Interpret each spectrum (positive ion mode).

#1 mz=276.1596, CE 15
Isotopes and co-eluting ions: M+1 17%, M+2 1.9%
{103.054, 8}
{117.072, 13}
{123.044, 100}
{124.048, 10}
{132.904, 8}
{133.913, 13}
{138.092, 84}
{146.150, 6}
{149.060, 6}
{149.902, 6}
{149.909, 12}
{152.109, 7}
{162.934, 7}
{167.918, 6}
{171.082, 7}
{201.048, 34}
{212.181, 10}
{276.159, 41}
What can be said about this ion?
The ion is C16H22NO3+. Confidence 0.96. RT = 340 s.
Peaks:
276.159: C16H22NO3+ precursor
152.109: C9H14NO+
149.060: C9H9O2+
138.092: C8H12NO+
123.044: C7H7O2+
103.054: C8H7+

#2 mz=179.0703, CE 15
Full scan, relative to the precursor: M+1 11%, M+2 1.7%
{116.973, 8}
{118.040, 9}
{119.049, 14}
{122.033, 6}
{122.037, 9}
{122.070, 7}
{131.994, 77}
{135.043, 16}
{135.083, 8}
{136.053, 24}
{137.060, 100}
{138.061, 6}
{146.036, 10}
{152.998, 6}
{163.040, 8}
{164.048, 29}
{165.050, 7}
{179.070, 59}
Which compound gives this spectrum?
The ion is C10H11O3+. Confidence 0.92. RT = 134 s.
Peaks:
179.070: C10H11O3+ precursor
163.040: C9H7O3+ (CH4 lost)
137.060: C8H9O2+ (C2H2O lost)
135.043: C8H7O2+ (C2H4O lost)
119.049: C8H7O+ (C2H4O2 lost)

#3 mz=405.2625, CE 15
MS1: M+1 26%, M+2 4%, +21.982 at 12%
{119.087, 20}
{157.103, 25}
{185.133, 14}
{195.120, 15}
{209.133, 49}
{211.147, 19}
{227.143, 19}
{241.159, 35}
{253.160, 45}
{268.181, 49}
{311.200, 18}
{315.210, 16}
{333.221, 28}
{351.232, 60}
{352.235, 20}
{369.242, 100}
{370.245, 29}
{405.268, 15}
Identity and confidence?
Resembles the [M+H]+ spectrum of 3-Dehydrocholic acid (CC(CCC(=O)O)C1CCC2C3C(O)CC4CC(=O)CCC4(C)C3CC(O)C12C, m/z 407.2792); the precursor differs by -H2. Ion C24H37O5+, neutral C24H36O5. Treat the relationship as a lead only. RT = 416 s.
Peaks:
405.268: C24H37O5+ precursor
369.242: C24H33O3+ (2 H2O lost)
351.232: C24H31O2+ (3 H2O lost)
333.221: C24H29O+ (H8O4 lost)
311.200: C21H27O2+ (C3H10O3 lost)
241.159: C17H21O+
227.143: C16H19O+
211.147: C16H19+
209.133: C16H17+
185.133: C14H17+
119.087: C9H11+

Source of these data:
Mass spectrometer: Waters SYNAPT G2-S
